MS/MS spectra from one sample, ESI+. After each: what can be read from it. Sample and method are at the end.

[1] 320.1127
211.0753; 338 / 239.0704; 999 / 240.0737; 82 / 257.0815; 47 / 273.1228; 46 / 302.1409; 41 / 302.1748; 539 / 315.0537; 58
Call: Ion C16H18NO6+, likely [M+NH4]+ of C16H14O6; structure open. Elutes at 3.4 min.
Annotated peaks: 257.0815 C15H13O4+ (CH5NO2 lost); 239.0704 C15H11O3+ (CH7NO3 lost); 211.0753 C14H11O2+

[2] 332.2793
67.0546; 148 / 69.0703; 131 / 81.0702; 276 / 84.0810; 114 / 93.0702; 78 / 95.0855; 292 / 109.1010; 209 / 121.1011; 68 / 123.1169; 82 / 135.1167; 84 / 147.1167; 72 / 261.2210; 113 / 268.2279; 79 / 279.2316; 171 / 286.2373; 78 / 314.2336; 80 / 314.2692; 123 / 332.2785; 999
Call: Ion formula C18H38NO4+; adduct and structure open. Class: Fatty Acyls. Elutes at 3.4 min.
Annotated peaks: 332.2785 C18H38NO4+ precursor; 314.2692 C18H36NO3+ (H2O lost); 286.2373 C16H32NO3+ (C2H6O lost); 279.2316 C18H31O2+ (2 H2O + NH3 lost); 268.2279 C16H30NO2+ (C2H8O2 lost); 261.2210 C18H29O+ (H9NO3 lost); 147.1167 C11H15+; 135.1167 C10H15+; 123.1169 C9H15+; 121.1011 C9H13+; 109.1010 C8H13+; 95.0855 C7H11+; 93.0702 C7H9+; 84.0810 C5H10N+; 81.0702 C6H9+; 69.0703 C5H9+; 67.0546 C5H7+

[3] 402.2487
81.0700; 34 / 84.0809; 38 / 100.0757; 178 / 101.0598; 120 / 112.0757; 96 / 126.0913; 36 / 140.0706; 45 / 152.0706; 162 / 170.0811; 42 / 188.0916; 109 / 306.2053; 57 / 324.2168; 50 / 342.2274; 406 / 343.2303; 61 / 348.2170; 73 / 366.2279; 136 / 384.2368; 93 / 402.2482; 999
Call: Ion C20H36NO7+, likely [M+H]+ of C20H35NO7; structure open. Elutes at 3.5 min.
Annotated peaks: 402.2482 C20H36NO7+ precursor; 366.2279 C20H32NO5+ (2 H2O lost); 348.2170 C20H30NO4+ (3 H2O lost); 342.2274 C18H32NO5+ (C2H4O2 lost); 324.2168 C18H30NO4+ (C2H6O3 lost); 188.0916 C8H14NO4+; 170.0811 C8H12NO3+; 152.0706 C8H10NO2+; 140.0706 C7H10NO2+; 126.0913 C7H12NO+; 112.0757 C6H10NO+; 101.0598 C5H9O2+; 100.0757 C5H10NO+; 84.0809 C5H10N+; 81.0700 C6H9+

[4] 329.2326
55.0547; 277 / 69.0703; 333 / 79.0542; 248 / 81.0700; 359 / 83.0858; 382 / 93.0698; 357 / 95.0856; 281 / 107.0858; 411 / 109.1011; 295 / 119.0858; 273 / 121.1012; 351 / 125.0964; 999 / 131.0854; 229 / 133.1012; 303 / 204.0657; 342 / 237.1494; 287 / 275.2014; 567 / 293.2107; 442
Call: Ion formula C18H33O5+; adduct and structure open. Elutes at 3.5 min.
Annotated peaks: 293.2107 C18H29O3+ (2 H2O lost); 275.2014 C18H27O2+ (3 H2O lost); 133.1012 C10H13+; 131.0854 C10H11+; 125.0964 C8H13O+; 121.1012 C9H13+; 119.0858 C9H11+; 109.1011 C8H13+; 107.0858 C8H11+; 95.0856 C7H11+; 93.0698 C7H9+; 83.0858 C6H11+; 81.0700 C6H9+; 79.0542 C6H7+; 69.0703 C5H9+; 55.0547 C4H7+

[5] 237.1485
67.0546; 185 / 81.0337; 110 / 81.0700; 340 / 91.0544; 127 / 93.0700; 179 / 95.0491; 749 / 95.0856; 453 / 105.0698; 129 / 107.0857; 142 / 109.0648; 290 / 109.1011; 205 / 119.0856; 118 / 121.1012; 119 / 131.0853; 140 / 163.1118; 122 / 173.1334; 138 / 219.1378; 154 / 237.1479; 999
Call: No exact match. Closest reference: FA 18:2;O3 ([M+H-2H2O]+ 293.2111), shifted by -56.0626 (-C4H8). Ion formula C14H21O3+. The link is tentative. Possibly an in-source product of scan 4. Elutes at 3.5 min.
Annotated peaks: 237.1479 C14H21O3+ precursor; 219.1378 C14H19O2+ (H2O lost); 173.1334 C13H17+ (CH2O2 + H2O lost); 163.1118 C11H15O+ (C3H6O2 lost); 131.0853 C10H11+; 121.1012 C9H13+; 119.0856 C9H11+; 109.1011 C8H13+; 109.0648 C7H9O+; 107.0857 C8H11+; 105.0698 C8H9+; 95.0856 C7H11+; 95.0491 C6H7O+; 93.0700 C7H9+; 91.0544 C7H7+; 81.0700 C6H9+; 81.0337 C5H5O+; 67.0546 C5H7+

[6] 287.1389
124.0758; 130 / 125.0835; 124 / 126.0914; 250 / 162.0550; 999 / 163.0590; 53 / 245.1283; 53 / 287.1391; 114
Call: Ion formula C16H19N2O3+; adduct and structure open. Elutes at 3.5 min.
Annotated peaks: 287.1391 C16H19N2O3+ precursor; 245.1283 C14H17N2O2+ (C2H2O lost); 162.0550 C9H8NO2+; 126.0914 C7H12NO+; 124.0758 C7H10NO+

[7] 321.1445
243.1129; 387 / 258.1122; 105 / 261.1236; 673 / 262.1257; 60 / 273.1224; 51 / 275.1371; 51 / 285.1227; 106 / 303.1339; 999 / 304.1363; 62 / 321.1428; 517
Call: Tentative composition C16H21N2O5+. Elutes at 3.6 min.
Annotated peaks: 321.1428 C16H21N2O5+ precursor; 303.1339 C16H19N2O4+ (H2O lost); 285.1227 C16H17N2O3+ (2 H2O lost); 261.1236 C14H17N2O3+ (C2H4O2 lost); 258.1122 C15H16NO3+ (CH5NO2 lost); 243.1129 C14H15N2O2+ (C2H6O3 lost)

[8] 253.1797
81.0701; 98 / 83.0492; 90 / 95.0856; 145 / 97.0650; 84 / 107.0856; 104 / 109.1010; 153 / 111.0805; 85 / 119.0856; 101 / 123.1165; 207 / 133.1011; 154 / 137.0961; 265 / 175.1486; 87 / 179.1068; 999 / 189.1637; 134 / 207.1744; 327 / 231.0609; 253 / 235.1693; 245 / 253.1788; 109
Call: Ion C15H25O3+, likely [M+H]+ of C15H24O3; structure open. Elutes at 3.6 min.
Annotated peaks: 253.1788 C15H25O3+ precursor; 235.1693 C15H23O2+ (H2O lost); 207.1744 C14H23O+ (CH2O2 lost); 189.1637 C14H21+ (CH2O2 + H2O lost); 179.1068 C11H15O2+ (C4H10O lost); 175.1486 C13H19+ (C2H6O3 lost); 137.0961 C9H13O+; 133.1011 C10H13+; 123.1165 C9H15+; 119.0856 C9H11+; 111.0805 C7H11O+; 109.1010 C8H13+; 107.0856 C8H11+; 97.0650 C6H9O+; 95.0856 C7H11+; 83.0492 C5H7O+; 81.0701 C6H9+

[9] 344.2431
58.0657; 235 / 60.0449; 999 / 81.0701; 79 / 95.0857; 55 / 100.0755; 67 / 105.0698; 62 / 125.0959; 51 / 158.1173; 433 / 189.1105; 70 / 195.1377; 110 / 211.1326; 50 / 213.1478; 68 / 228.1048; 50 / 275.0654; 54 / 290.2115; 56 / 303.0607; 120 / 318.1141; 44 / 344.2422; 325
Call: Ion formula C18H34NO5+; adduct and structure open. Elutes at 3.6 min.
Annotated peaks: 344.2422 C18H34NO5+ precursor; 290.2115 C18H28NO2+ (3 H2O lost); 213.1478 C12H21O3+; 211.1326 C12H19O3+; 195.1377 C12H19O2+; 158.1173 C8H16NO2+; 125.0959 C8H13O+; 105.0698 C8H9+; 100.0755 C5H10NO+; 95.0857 C7H11+; 81.0701 C6H9+; 60.0449 C2H6NO+; 58.0657 C3H8N+

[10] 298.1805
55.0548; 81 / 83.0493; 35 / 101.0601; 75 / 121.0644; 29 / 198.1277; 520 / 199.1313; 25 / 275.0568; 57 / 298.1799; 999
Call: Ion formula C19H24NO2+; adduct and structure open. Elutes at 3.6 min.
Annotated peaks: 298.1799 C19H24NO2+ precursor; 198.1277 C14H16N+; 121.0644 C8H9O+; 101.0601 C5H9O2+; 83.0493 C5H7O+; 55.0548 C4H7+

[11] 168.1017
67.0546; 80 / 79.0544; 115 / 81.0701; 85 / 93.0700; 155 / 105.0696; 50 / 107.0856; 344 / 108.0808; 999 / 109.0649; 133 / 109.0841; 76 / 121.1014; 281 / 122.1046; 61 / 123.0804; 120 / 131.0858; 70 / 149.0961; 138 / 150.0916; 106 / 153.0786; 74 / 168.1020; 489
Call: Ion formula C9H14NO2+; adduct and structure open. Elutes at 3.7 min.
Annotated peaks: 168.1020 C9H14NO2+ precursor; 150.0916 C9H12NO+ (H2O lost); 123.0804 C8H11O+ (CH3NO lost); 109.0649 C7H9O+ (C2H5NO lost); 108.0808 C7H10N+ (C2H4O2 lost); 107.0856 C8H11+ (CH3NO2 lost); 105.0696 C8H9+ (CH5NO2 lost); 93.0700 C7H9+ (C2H5NO2 lost); 81.0701 C6H9+ (C3H5NO2 lost); 79.0544 C6H7+ (C3H7NO2 lost); 67.0546 C5H7+

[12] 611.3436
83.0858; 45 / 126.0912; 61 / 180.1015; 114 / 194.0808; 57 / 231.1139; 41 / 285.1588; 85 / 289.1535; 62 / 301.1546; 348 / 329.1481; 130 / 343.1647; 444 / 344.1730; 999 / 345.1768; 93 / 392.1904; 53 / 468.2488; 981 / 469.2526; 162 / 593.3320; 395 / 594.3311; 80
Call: Ion C33H47N4O7+, likely [M+H]+ of C33H46N4O7; structure open. Elutes at 3.7 min.
Annotated peaks: 593.3320 C33H45N4O6+ (H2O lost); 468.2488 C26H34N3O5+; 344.1730 C19H24N2O4+•; 343.1647 C19H23N2O4+; 301.1546 C17H21N2O3+; 285.1588 C17H21N2O2+; 194.0808 C10H12NO3+; 180.1015 C10H14NO2+; 126.0912 C7H12NO+; 83.0858 C6H11+

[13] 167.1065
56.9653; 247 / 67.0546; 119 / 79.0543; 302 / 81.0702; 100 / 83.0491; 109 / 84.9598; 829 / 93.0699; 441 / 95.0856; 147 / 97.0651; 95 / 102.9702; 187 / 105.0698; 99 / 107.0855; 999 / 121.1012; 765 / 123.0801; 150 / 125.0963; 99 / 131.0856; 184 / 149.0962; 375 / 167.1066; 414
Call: Ion formula C10H15O2+; adduct and structure open. Elutes at 3.7 min.
Annotated peaks: 167.1066 C10H15O2+ precursor; 149.0962 C10H13O+ (H2O lost); 131.0856 C10H11+ (2 H2O lost); 125.0963 C8H13O+ (C2H2O lost); 123.0801 C8H11O+ (C2H4O lost); 121.1012 C9H13+ (CH2O2 lost); 107.0855 C8H11+ (C2H4O2 lost); 105.0698 C8H9+ (C2H6O2 lost); 97.0651 C6H9O+ (C4H6O lost); 95.0856 C7H11+ (C3H4O2 lost); 93.0699 C7H9+ (C3H6O2 lost); 83.0491 C5H7O+ (C5H8O lost); 81.0702 C6H9+ (C4H6O2 lost); 79.0543 C6H7+ (C4H8O2 lost); 67.0546 C5H7+

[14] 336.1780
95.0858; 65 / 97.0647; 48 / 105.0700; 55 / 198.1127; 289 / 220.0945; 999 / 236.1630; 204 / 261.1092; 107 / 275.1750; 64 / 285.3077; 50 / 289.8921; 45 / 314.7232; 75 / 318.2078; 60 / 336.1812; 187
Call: Ion formula C16H27NNaO5+; adduct and structure open. Another ion of the same compound would help confirm this. Elutes at 3.7 min.
Annotated peaks: 336.1812 C16H27NNaO5+ precursor; 261.1092 C13H18NaO4+ (C3H9NO lost); 236.1630 C12H23NNaO2+; 220.0945 C10H15NNaO3+; 198.1127 C10H16NO3+; 105.0700 C8H9+; 97.0647 C6H9O+; 95.0858 C7H11+

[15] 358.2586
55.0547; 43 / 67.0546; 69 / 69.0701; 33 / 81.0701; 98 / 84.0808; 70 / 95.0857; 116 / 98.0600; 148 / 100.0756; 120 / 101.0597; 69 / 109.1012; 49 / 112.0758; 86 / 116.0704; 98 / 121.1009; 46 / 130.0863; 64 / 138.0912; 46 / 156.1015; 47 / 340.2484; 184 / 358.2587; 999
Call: Ion formula C19H36NO5+; adduct and structure open. Elutes at 3.8 min.
Annotated peaks: 358.2587 C19H36NO5+ precursor; 340.2484 C19H34NO4+ (H2O lost); 156.1015 C8H14NO2+; 138.0912 C8H12NO+; 130.0863 C6H12NO2+; 121.1009 C9H13+; 116.0704 C5H10NO2+; 112.0758 C6H10NO+; 109.1012 C8H13+; 101.0597 C5H9O2+; 100.0756 C5H10NO+; 98.0600 C5H8NO+; 95.0857 C7H11+; 84.0808 C5H10N+; 81.0701 C6H9+; 69.0701 C5H9+; 67.0546 C5H7+; 55.0547 C4H7+

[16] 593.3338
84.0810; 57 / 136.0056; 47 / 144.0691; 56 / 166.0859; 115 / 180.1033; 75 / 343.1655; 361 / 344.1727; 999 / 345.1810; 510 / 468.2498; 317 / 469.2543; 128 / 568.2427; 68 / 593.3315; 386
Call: Ion C33H45N4O6+, likely [M+H]+ of C33H44N4O6; structure open. Class: Tetrapyrroles and derivatives. Elutes at 3.8 min.
Structure candidates for C33H44N4O6 [M+H]+, most likely first: Urobilinogen, CCC1=C(C)C(Cc2[nH]c(Cc3[nH]c(CC4NC(=O)C(C)=C4CC)c(C)c3CCC(=O)O)c(CCC(=O)O)c2C)NC1=O: 49%; CCC=C(C)C(CC1=NC(=Cc2[nH]c(CC3NC(=O)C(C)=C3CC)c(C)c2CCC(=O)O)C(CCC(=O)O)=C1C)NC=O: 4%; something else: 47%
Annotated peaks: 593.3315 C33H45N4O6+ precursor; 468.2498 C26H34N3O5+; 345.1810 C19H25N2O4+; 344.1727 C19H24N2O4+•; 343.1655 C19H23N2O4+; 166.0859 C9H12NO2+; 84.0810 C5H10N+

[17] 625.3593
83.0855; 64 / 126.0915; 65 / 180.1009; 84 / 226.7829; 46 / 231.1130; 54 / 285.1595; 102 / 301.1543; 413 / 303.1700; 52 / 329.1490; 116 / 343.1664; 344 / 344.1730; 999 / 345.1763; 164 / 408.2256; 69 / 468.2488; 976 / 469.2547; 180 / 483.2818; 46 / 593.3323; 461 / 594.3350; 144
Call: Ion C34H49N4O7+, likely [M+H]+ of C34H48N4O7; structure open. Class: Tetrapyrroles and derivatives. Elutes at 3.8 min.
Annotated peaks: 593.3323 C33H45N4O6+ (CH4O lost); 483.2818 C23H39N4O7+; 468.2488 C26H34N3O5+; 344.1730 C19H24N2O4+•; 329.1490 C18H21N2O4+; 303.1700 C17H23N2O3+; 301.1543 C17H21N2O3+; 285.1595 C17H21N2O2+; 231.1130 C13H15N2O2+; 126.0915 C7H12NO+; 83.0855 C6H11+

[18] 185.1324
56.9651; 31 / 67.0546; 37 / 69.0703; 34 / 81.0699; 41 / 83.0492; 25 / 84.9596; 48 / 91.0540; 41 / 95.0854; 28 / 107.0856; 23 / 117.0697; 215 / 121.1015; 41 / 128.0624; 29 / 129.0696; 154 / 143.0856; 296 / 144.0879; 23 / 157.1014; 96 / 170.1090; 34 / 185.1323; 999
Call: Ion formula C14H17+; adduct and structure open. Elutes at 3.9 min.
Annotated peaks: 185.1323 C14H17+ precursor; 170.1090 C13H14+•; 157.1014 C12H13+ (C2H4 lost); 143.0856 C11H11+ (C3H6 lost); 129.0696 C10H9+ (C4H8 lost); 121.1015 C9H13+ (C5H4 lost); 117.0697 C9H9+ (C5H8 lost); 107.0856 C8H11+ (C6H6 lost); 95.0854 C7H11+ (C7H6 lost); 91.0540 C7H7+ (C7H10 lost); 81.0699 C6H9+; 69.0703 C5H9+; 67.0546 C5H7+

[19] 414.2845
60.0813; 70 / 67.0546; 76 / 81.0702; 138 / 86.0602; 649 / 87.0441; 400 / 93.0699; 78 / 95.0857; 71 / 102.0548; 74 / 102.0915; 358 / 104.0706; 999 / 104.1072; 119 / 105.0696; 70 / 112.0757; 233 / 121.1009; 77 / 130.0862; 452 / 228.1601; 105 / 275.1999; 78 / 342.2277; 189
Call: Tentative composition C22H40NO6+. Elutes at 3.9 min.
Annotated peaks: 342.2277 C18H32NO5+ (C4H8O lost); 228.1601 C12H22NO3+; 130.0862 C6H12NO2+; 121.1009 C9H13+; 112.0757 C6H10NO+; 105.0696 C8H9+; 104.1072 C5H14NO+; 104.0706 C4H10NO2+; 102.0915 C5H12NO+; 102.0548 C4H8NO2+; 95.0857 C7H11+; 93.0699 C7H9+; 87.0441 C4H7O2+; 86.0602 C4H8NO+; 81.0702 C6H9+; 67.0546 C5H7+; 60.0813 C3H10N+

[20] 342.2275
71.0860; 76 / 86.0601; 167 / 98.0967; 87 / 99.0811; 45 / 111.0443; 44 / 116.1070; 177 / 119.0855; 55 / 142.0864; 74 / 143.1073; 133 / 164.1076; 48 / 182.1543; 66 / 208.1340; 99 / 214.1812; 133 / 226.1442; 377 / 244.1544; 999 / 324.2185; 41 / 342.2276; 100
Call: Tentative composition C18H32NO5+. Elutes at 4.1 min.
Annotated peaks: 342.2276 C18H32NO5+ precursor; 244.1544 C12H22NO4+ (C6H10O lost); 226.1442 C12H20NO3+; 214.1812 C12H24NO2+; 208.1340 C12H18NO2+; 182.1543 C11H20NO+; 164.1076 C10H14NO+; 143.1073 C8H15O2+; 142.0864 C7H12NO2+; 119.0855 C9H11+; 116.1070 C6H14NO+; 111.0443 C6H7O2+; 99.0811 C6H11O+; 98.0967 C6H12N+; 86.0601 C4H8NO+; 71.0860 C5H11+

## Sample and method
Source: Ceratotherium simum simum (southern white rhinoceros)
Acquired on: Q Exactive
Sex: female
Health: healthy
Extract: methanol-water (1:1)
Method: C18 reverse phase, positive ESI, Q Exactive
Latitude and longitude as deposited: 32.88 N, 117.23 W
Material: feces
Setting: zoo
Title: SD Zoo - Rhino fecal samples 2019
